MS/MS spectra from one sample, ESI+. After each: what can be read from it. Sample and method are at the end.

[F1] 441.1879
strong (>30%): 405.1664 [C20H25N2O7+ (loss of 2 H2O)] 357.1467 280.1185 [C14H18NO5+]
medium (5-30%): 358.1456 281.1206 262.1086 [C14H16NO4+] 242.1003 215.1395 [C10H19N2O3+] 136.0750 [C8H10NO+] 116.0706 [C5H10NO2+]
Result: C20H29N2O9+; most likely C20H28N2O9 as [M+H]+. No structure assigned. Estimated probability 0.92. Elutes at 0.6 min.
Structure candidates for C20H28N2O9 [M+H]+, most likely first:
O=C(CNC(Cc1ccc(O)cc1)C(=O)N1CCCC1C(=O)O)C(O)C(O)C(O)CO (in silico) 7%
O=C(O)C1CCCN1C(=O)C(Cc1ccc(O)cc1)NCC1(O)OC(CO)C(O)C1O (in silico) 6%
something else 87%

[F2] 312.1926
strong (>30%): 213.1235 [C10H17N2O3+ (loss of C5H9NO)]
medium (5-30%): 214.1268 169.1326 149.0611 132.0806 [C9H10N+] 116.0706 [C5H10NO2+] 98.0594 [C5H8NO+] 70.0665
weak (<5%): 126.0548 [C6H8NO2+]
Result: Val-pro-pro, CC(C)C(N)C(=O)N1CCCC1C(=O)N1CCCC1C(=O)O or a close isomer (C15H25N3O4, [M+H]+). Estimated probability 0.96. Elutes at 0.6 min.
Structure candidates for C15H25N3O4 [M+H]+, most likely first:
Val-pro-pro, CC(C)C(N)C(=O)N1CCCC1C(=O)N1CCCC1C(=O)O 96%
something else 4%

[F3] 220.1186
strong (>30%): 134.0604 [C8H8NO+ (loss of CH10O4)]
medium (5-30%): 204.0799 190.0622 158.0591 132.0488 124.0766 [C7H10NO+ (loss of C2H8O4)] 120.0803 [C8H10N+] 106.0641 98.0245 [C4H4NO2+] 95.0501 [C6H7O+]
Result: C9H18NO5+; most likely C9H17NO5 as [M+H]+. No structure assigned. Estimated probability 0.95. Elutes at 0.7 min.
Structure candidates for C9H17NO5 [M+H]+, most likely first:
pantothenic acid, CC(C)(CO)C(O)C(=O)NCCC(=O)O 31%
something else 69%

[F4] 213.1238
strong (>30%): 177.1022 [C10H13N2O+ (loss of 2 H2O)] 149.1071 [C9H13N2+ (loss of CH2O2 + H2O)] 147.0923 [C9H11N2+ (loss of CH6O3)] 135.0919 [C8H11N2+ (loss of C2H6O3)] 123.0913 [C7H11N2+ (loss of C3H6O3)] 122.0837 [C7H10N2+•]
medium (5-30%): 213.1226 [C10H17N2O3+ precursor] 152.0938 [C8H12N2O+•] 151.0865 [C8H11N2O+ (loss of C2H6O2)] 136.0985
Result: The ion is C10H17N2O3+. Estimated probability 1.00. Possibly an in-source product of F2. Elutes at 0.7 min.

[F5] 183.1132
strong (>30%): 165.1021 [C9H13N2O+ (loss of H2O)] 136.0988 [C8H12N2+•] 135.0914 [C8H11N2+ (loss of CH4O2)] 123.0914 [C7H11N2+ (loss of C2H4O2)] 122.0835 [C7H10N2+•]
medium (5-30%): 183.1137 [C9H15N2O2+ precursor] 152.0940 [C8H12N2O+•] 147.0924 [C9H11N2+ (loss of 2 H2O)] 139.0870 [C7H11N2O+ (loss of C2H4O)] 121.0759 [C7H9N2+ (loss of C2H6O2)]
Result: C9H15N2O2+; most likely C9H14N2O2 as [M+H]+. No structure assigned. Likely class: Diazines. Estimated probability 0.91. Elutes at 0.9 min.
Structure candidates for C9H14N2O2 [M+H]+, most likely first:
Cc1cnc(C)c(CC(O)CO)n1 (in silico) 6%
Cc1cnc(CC(O)CO)c(C)n1 (in silico) 4%
3-(5,6-dimethylpyrazin-2-yl)propane-1,2-diol, Cc1ncc(CC(O)CO)nc1C (in silico) 4%
something else 86%

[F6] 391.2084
strong (>30%): 230.1393 [C11H20NO4+]
medium (5-30%): 373.1986 [C17H29N2O7+ (loss of H2O)] 356.1940 355.1867 [C17H27N2O6+ (loss of 2 H2O)] 307.1652 [C16H23N2O4+ (loss of CH8O4)] 248.1511 231.1426 212.1282 [C11H18NO3+] 164.1071 [C10H14NO+] 116.0710 [C5H10NO2+]
Result: C17H31N2O8+; most likely C17H30N2O8 as [M+H]+. No structure assigned. Likely class: Carboxylic acids and derivatives. Estimated probability 0.94. Elutes at 1.0 min.
Structure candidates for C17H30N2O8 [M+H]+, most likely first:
CC(C)CC(NCC(=O)C(O)C(O)C(O)CO)C(=O)N1CCCC1C(=O)O (in silico) 17%
CCC(C)C(NCC(=O)C(O)C(O)C(O)CO)C(=O)N1CCCC1C(=O)O (in silico) 3%
something else 80%

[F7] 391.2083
strong (>30%): 355.1878 [C17H27N2O6+ (loss of 2 H2O)] 230.1390 [C11H20NO4+]
medium (5-30%): 356.1935 307.1658 [C16H23N2O4+ (loss of CH8O4)] 248.1492 [C11H22NO5+] 242.1047 231.1420 212.1284 [C11H18NO3+] 164.1071 [C10H14NO+] 116.0710 [C5H10NO2+]
Result: C17H31N2O8+; most likely C17H30N2O8 as [M+H]+. No structure assigned. Likely class: Carboxylic acids and derivatives. Estimated probability 0.93. Elutes at 1.5 min.
Structure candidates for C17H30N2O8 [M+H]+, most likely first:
CC(C)CC(NCC(=O)C(O)C(O)C(O)CO)C(=O)N1CCCC1C(=O)O (in silico) 17%
CCC(C)C(NCC(=O)C(O)C(O)C(O)CO)C(=O)N1CCCC1C(=O)O (in silico) 3%
something else 80%

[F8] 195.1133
strong (>30%): 195.1126 [C10H15N2O2+ precursor] 150.1140 149.1075 [C9H13N2+ (loss of CH2O2)] 136.0993 [C8H12N2+•] 135.0924 [C8H11N2+ (loss of C2H4O2)]
medium (5-30%): 177.1015 [C10H13N2O+ (loss of H2O)] 151.1184 135.0440 [C8H7O2+ (loss of C2H8N2)] 121.0754 [C7H9N2+ (loss of C3H6O2)] 107.0513
Result: C10H15N2O2+; most likely C10H14N2O2 as [M+H]+. No structure assigned. Estimated probability 0.99. Elutes at 2.6 min.

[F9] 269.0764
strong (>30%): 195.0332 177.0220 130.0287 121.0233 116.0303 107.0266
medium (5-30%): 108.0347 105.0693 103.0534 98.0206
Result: No confident match or formula. Elutes at 3.0 min.

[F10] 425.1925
strong (>30%): 389.1714 [C20H25N2O6+ (loss of 2 H2O)] 341.1499 [C19H21N2O4+ (loss of CH8O4)] 264.1241 [C14H18NO4+]
medium (5-30%): 390.1768 265.1257 263.1408 246.1126 [C14H16NO3+] 198.0918 [C13H12NO+] 120.0808 [C8H10N+] 116.0712 [C5H10NO2+]
Result: C20H29N2O8+; most likely C20H28N2O8 as [M+H]+. No structure assigned. Estimated probability 0.99. Elutes at 3.0 min.
Structure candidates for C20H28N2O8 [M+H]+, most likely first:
O=C(CNC(Cc1ccccc1)C(=O)N1CCCC1C(=O)O)C(O)C(O)C(O)CO (in silico) 19%
O=C(O)C1CCCN1C(=O)C(Cc1ccccc1)NCC1(O)OC(CO)C(O)C1O (in silico) 4%
something else 77%

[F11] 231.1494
strong (>30%): 121.0647 [C8H9O+] 111.0915 [C6H11N2+]
medium (5-30%): 231.1497 [C14H19N2O+ precursor] 122.0680 105.0436 103.0547 [C8H7+] 95.0500 [C6H7O+] 93.0697 [C7H9+] 91.0542 [C7H7+]
weak (<5%): 112.0923
Result: The ion is C14H19N2O+. Estimated probability 0.99. Elutes at 3.2 min.

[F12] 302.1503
strong (>30%): 159.0919 [C10H11N2+] 132.0813 [C9H10N+]
medium (5-30%): 170.0604 [C11H8NO+] 160.0932 144.0819 [C10H10N+] 142.0642 130.0655 116.0705 114.0537
weak (<5%): 125.0709
Result: Tentative: trp-pro (C16H19N3O3, [M+H]+), NC(Cc1c[nH]c2ccccc12)C(=O)N1CCCC1C(=O)O, or a close isomer. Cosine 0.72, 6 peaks. Elutes at 3.3 min.

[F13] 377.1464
strong (>30%): 243.0873
medium (5-30%): 377.1457 [C17H21N4O6+ precursor] 244.0894 216.0771 172.0872 [C10H10N3+] 129.1025
weak (<5%): 200.0850
Result: C17H20N4O6, [M+H]+: Riboflavin or an isomer (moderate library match). C(O)C(O)C(O)C(O)Cn1c2nc(=O)[nH]c(=O)c-2nc2cc(C)c(C)cc21. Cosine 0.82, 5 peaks. Elutes at 3.3 min.

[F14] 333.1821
strong (>30%): 190.1229 [C12H16NO+] 149.0599 [C9H9O2+]
medium (5-30%): 191.1266 172.1120 [C12H14N+] 159.0913 [C10H11N2+] 120.0819 [C8H10N+] 119.0736 [C8H9N+•] 105.0336 [C7H5O+]
weak (<5%): 106.0394
Result: C18H25N2O4+; most likely C18H24N2O4 as [M+H]+. No structure assigned. Estimated probability 0.94. Elutes at 3.3 min.

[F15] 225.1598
strong (>30%): 225.1600 [C12H21N2O2+ precursor] 111.0918 [C6H11N2+]
medium (5-30%): 110.0841 109.0773 105.0708 [C8H9+]
weak (<5%): 137.1083 [C8H13N2+ (loss of C4H8O2)] 123.0868 95.0864 [C7H11+]
Result: The ion is C12H21N2O2+. Estimated probability 0.99. Elutes at 3.4 min.

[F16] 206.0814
strong (>30%): 130.0656 [C9H8N+ indolylmethyl (quinolinium)] 118.0654 [C8H8N+ (loss of C3H4O3)]
medium (5-30%): 170.0593 [C11H8NO+ (loss of 2 H2O)] 146.0596 [C9H8NO+ (loss of C2H4O2)] 143.0714 142.0652 [C10H8N+ (loss of CH2O2 + H2O)] 132.0799 131.0706 117.0572 [C8H7N+•] 115.0548 [C9H7+ (loss of C2H5NO3)]
Result: Putatively Indolelactic acid (C11H11NO3, [M+H]+): O=C(O)C(O)Cc1c[nH]c2ccccc12. Elutes at 3.5 min.

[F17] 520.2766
strong (>30%): 203.1029 [C8H15N2O4+] 120.0809 [C8H10N+]
medium (5-30%): 486.2253 350.1713 [C17H24N3O5+] 343.1652 [C19H23N2O4+] 264.1211 213.1244 [C10H17N2O3+] 204.1040 171.1131 [C8H15N2O2+] 143.1183 [C7H15N2O+]
Result: C25H38N5O7+; most likely C25H37N5O7 as [M+H]+. No structure assigned. Estimated probability 0.93. Elutes at 3.5 min.

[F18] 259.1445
strong (>30%): 259.1442 [C15H19N2O2+ precursor] 111.0919 [C6H11N2+]
medium (5-30%): 189.0548 168.0884 149.0143 131.0499 [C9H7O+] 124.1005 109.0775 107.0499 [C7H7O+] 103.0547 [C8H7+]
Result: C15H19N2O2+; most likely C15H18N2O2 as [M+H]+. No structure assigned. Estimated probability 0.92. Elutes at 3.5 min.
Structure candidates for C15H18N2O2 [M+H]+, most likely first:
3-phenyl-2-(2,4,5-trimethylimidazol-1-yl)propanoic acid, Cc1nc(C)n(C(Cc2ccccc2)C(=O)O)c1C 49%
something else 51%

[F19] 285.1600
strong (>30%): 137.1073 [C8H13N2+] 131.0492 [C9H7O+] 107.0491 [C7H7O+] 103.0550 [C8H7+]
medium (5-30%): 285.1633 [C17H21N2O2+ precursor] 225.1128 193.0980 [C10H13N2O2+ (loss of C7H8)] 138.1097 104.0584 79.0543 [C6H7+]
Result: The ion is C17H21N2O2+. Estimated probability 0.99. Elutes at 3.7 min.

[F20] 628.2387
strong (>30%): 175.0757 [C11H11O2+] 163.0753 [C10H11O2+] 137.0595 [C8H9O2+]
medium (5-30%): 625.0376 343.1570 325.1443 [C20H21O4+] 268.0803 176.0790 138.0637 124.0375
Result: The ion is C32H38NO12+. Estimated probability 0.92. Elutes at 3.9 min.

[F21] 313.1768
strong (>30%): 154.0862 [C8H12NO2+] 149.0599 [C9H9O2+] 126.0908 [C7H12NO+]
medium (5-30%): 149.0094 108.0790 105.0346
weak (<5%): 84.0451 [C4H6NO+]
Result: C15H25N2O5+; most likely C15H24N2O5 as [M+H]+. No structure assigned. Estimated probability 0.91. Elutes at 3.9 min.

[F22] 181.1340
strong (>30%): 139.0863 [C7H11N2O+ (loss of C3H6)] 138.0786 [C7H10N2O+•]
medium (5-30%): 181.1328 [C10H17N2O+ precursor] 140.0906 137.0705 [C7H9N2O+ (loss of C3H8)] 111.0922 [C6H11N2+ (loss of C4H6O)] 110.0832 109.0763 [C6H9N2+ (loss of C4H8O)] 95.0599 [C5H7N2+ (loss of C5H10O)]
Result: C10H17N2O+; most likely C10H16N2O as [M+H]+. No structure assigned. Estimated probability 0.95. Elutes at 4.0 min.
Structure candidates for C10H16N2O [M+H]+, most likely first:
5,6-dimethyl-3-(2-methylpropyl)-1H-pyrazin-2-one, Cc1nc(CC(C)C)c(=O)[nH]c1C 9%
1,6-dimethyl-3-(2-methylpropyl)pyrazin-2-one, Cc1cnc(CC(C)C)c(=O)n1C 5%
something else 86%

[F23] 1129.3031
strong (>30%): 271.0605 [C15H11O5+]
medium (5-30%): 566.1580 565.1553 433.1146 [C21H21O10+] 272.0634
Result: The ion is C52H57O28+. Estimated probability 0.99. Elutes at 4.0 min.
Structure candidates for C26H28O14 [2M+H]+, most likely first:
Apiin, O=c1cc(-c2ccc(O)cc2)oc2cc(OC3OC(CO)C(O)C(O)C3OC3OCC(O)(CO)C3O)cc(O)c12 17%
something else 83%

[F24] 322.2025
strong (>30%): 322.2012 [C18H28NO4+ precursor] 124.1115 [C8H14N+]
medium (5-30%): 249.1701 135.0775 125.1157 93.0698 [C7H9+]
Result: C18H28NO4+; most likely C18H27NO4 as [M+H]+. No structure assigned. Estimated probability 0.98. Elutes at 4.1 min.

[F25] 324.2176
strong (>30%): 324.2178 [C18H30NO4+ precursor] 124.1122 [C8H14N+]
medium (5-30%): 125.1158 93.0697 [C7H9+]
Result: C18H30NO4+; most likely C18H29NO4 as [M+H]+. No structure assigned. Estimated probability 0.98. Elutes at 4.1 min.
Structure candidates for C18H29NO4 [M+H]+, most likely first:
CN1C2CCC1CC(OC(=O)C1C(O)C(O)C3CC1C3(C)C)C2 24%
something else 76%

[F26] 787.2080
strong (>30%): 287.0554 [C15H11O6+]
medium (5-30%): 288.0577 207.0658 [C11H11O4+]
weak (<5%): 289.0586
Result: The ion is C37H39O19+. Estimated probability 0.92. Elutes at 4.2 min.
Structure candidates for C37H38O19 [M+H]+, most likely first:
COc1cc(C=CC(=O)OCC2(O)COC(OC3C(Oc4cc(O)c5c(=O)cc(-c6ccc(O)c(O)c6)oc5c4)OC(CO)C(O)C3O)C2O)cc(OC)c1O 21%
something else 79%

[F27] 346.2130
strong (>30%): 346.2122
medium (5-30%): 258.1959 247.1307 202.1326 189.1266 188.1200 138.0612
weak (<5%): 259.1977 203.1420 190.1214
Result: Not annotated. Elutes at 4.2 min.

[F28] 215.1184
strong (>30%): 137.0709 [C7H9N2O+ (loss of C6H6)] 109.0761 [C6H9N2+]
medium (5-30%): 215.1174 [C13H15N2O+ precursor] 198.1133 197.1068 [C13H13N2+ (loss of H2O)] 138.0764
weak (<5%): 182.0819 156.0788 115.0550 [C9H7+] 110.0807
Result: The ion is C13H15N2O+. Estimated probability 1.00. Elutes at 4.4 min.

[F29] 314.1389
strong (>30%): 177.0549 [C10H9O3+ feruloyl acylium] 145.0281 [C9H5O2+] 121.0649 [C8H9O+]
medium (5-30%): 314.1398 [C18H20NO4+ precursor] 178.0567 149.0603 [C9H9O2+] 146.0316 122.0669 117.0335 [C8H5O+] 103.0554
Result: feruloyltyramine, C18H19NO4, [M+H]+, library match (level 2). SMILES COc1cc(C=CC(=O)NCCc2ccc(O)cc2)ccc1O. Elutes at 4.4 min.

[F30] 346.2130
strong (>30%): 346.2133 [C19H28N3O3+ precursor] 177.0548 [C10H9O3+] 145.0288 [C9H5O2+]
medium (5-30%): 258.1959 [C16H24N3+ (loss of C3H4O3)] 247.1311 202.1342 [C12H16N3+] 189.1268 [C13H17O+] 151.0749 [C9H11O2+] 149.0594 [C9H9O2+] 117.0338 [C8H5O+]
Result: Level 4: C19H27N3O3 | [M+H]+. Elutes at 4.5 min.

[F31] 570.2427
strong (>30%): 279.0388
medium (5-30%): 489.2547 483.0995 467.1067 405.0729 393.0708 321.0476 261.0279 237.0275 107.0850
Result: No annotation. Elutes at 4.8 min.

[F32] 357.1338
strong (>30%): 151.0395 [C8H7O3+]
medium (5-30%): 296.1035 [C18H16O4+•] 279.1015 [C18H15O3+ (loss of C2H6O3)] 251.1077 [C17H15O2+] 247.0744 203.0701 [C12H11O3+] 175.0762 [C11H11O2+] 157.0656 [C11H9O+] 145.0636 137.0595 [C8H9O2+]
Result: The ion is C20H21O6+. Estimated probability 1.00. Elutes at 4.8 min.
Structure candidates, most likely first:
Pluviatilol, COc1cc(C2OCC3C(c4ccc5c(c4)OCO5)OCC23)ccc1O as [M+H]+ 30%
6-hydroxypinoresinol, COc1cc(C2OCC3C2COC3(O)c2ccc(O)c(OC)c2)ccc1O as [M+H-H2O]+ 10%
COc1cc(C2OCC3(OC3c3ccc(O)c(OC)c3)C2CO)ccc1O as [M+H-H2O]+ 4%
something else 56%

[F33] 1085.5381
strong (>30%): 309.1182 [C12H21O9+] 293.1237 [C12H21O8+] 273.0970 [C12H17O7+] 147.0654 [C6H11O4+] 129.0546 [C6H9O3+]
medium (5-30%): 275.1130 [C12H19O7+] 271.2424 [C20H31+] 257.1019 [C12H17O6+] 239.0909 [C12H15O5+] 163.0604 [C6H11O5+]
Result: Capsianoside ii, C50H84O25, [M+H]+, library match (level 2). SMILES C=CC(C)(CCC=C(C)CCC=C(C)CCC=C(C)COC1OC(C)C(O)C(OC2OC(COC3OC(C)C(O)C(O)C3O)C(O)C(O)C2O)C1O)OC1OC(CO)C(O)C(O)C1OC1OC(CO)C(O)C(O)C1O Regioisomers cannot be ruled out by MS2. Elutes at 5.0 min.

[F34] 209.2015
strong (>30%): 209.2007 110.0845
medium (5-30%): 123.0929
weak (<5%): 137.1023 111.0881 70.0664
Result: C13H25N2+; most likely C13H24N2 as [M+H]+. No structure assigned. Estimated probability 0.90. Elutes at 5.0 min.
Structure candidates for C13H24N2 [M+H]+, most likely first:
1-methyl-4-(4-methyloctan-4-yl)imidazole, CCCCC(C)(CCC)c1cn(C)cn1 10%
C=CN1CCN=C1CCCCCCCC (in silico) 9%
4,5-dimethyl-2-(2,4,4-trimethylpentyl)-1H-imidazole, Cc1nc(CC(C)CC(C)(C)C)[nH]c1C 4%
something else 77%

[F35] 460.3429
strong (>30%): 460.3422 [C28H46NO4+ precursor] 142.1222 [C8H16NO+] 124.1116 [C8H14N+]
medium (5-30%): 442.3333 [C28H44NO3+ (loss of H2O)] 278.1366 239.1475 238.1471 140.1073 [C8H14NO+] 125.1153 93.0708 [C7H9+]
Result: The ion is C28H46NO4+. Estimated probability 0.98. Elutes at 5.4 min.

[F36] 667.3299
strong (>30%): 667.3307 [C32H52NaO13+ precursor] 622.0286 365.1057 [C12H22NaO11+] 363.0908 [C12H20NaO11+]
medium (5-30%): 623.0328 366.1103 364.0966 347.0972 [C14H19O10+]
weak (<5%): 540.0077
Result: C32H52NaO13+; most likely C32H52O13 as [M+Na]+. No structure assigned. Estimated probability 0.94. Elutes at 5.5 min.

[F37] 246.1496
strong (>30%): 246.1491 [C15H20NO2+ precursor] 228.1388 [C15H18NO+ (loss of H2O)] 200.1446 [C14H18N+ (loss of CH2O2)] 186.1275 [C13H16N+ (loss of C2H4O2)] 185.1207 [C13H15N+•]
medium (5-30%): 229.1428 198.0918 [C13H12NO+ (loss of C2H8O)] 172.1117 [C12H14N+ (loss of C3H6O2)] 160.1123 [C11H14N+ (loss of C4H6O2)] 145.0866
Result: The ion is C15H20NO2+. Estimated probability 0.98. Elutes at 5.6 min.

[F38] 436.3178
strong (>30%): 156.0768 [C6H10N3O2+] 110.0714 [C5H8N3+]
medium (5-30%): 436.3167 [C24H42N3O4+ precursor] 419.3105 418.3082 [C24H40N3O3+ (loss of H2O)] 372.2986 157.0788
Result: C24H42N3O4+; most likely C24H41N3O4 as [M+H]+. No structure assigned. Estimated probability 0.99. Elutes at 5.7 min.

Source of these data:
Source given for the study: food metagenome
MS platform: maXis
Preparation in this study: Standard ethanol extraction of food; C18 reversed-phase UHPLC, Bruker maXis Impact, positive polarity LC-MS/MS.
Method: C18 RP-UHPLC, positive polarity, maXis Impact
Material: food
Extract: ethanol
Project: GFOP - Food - Plate9 complex
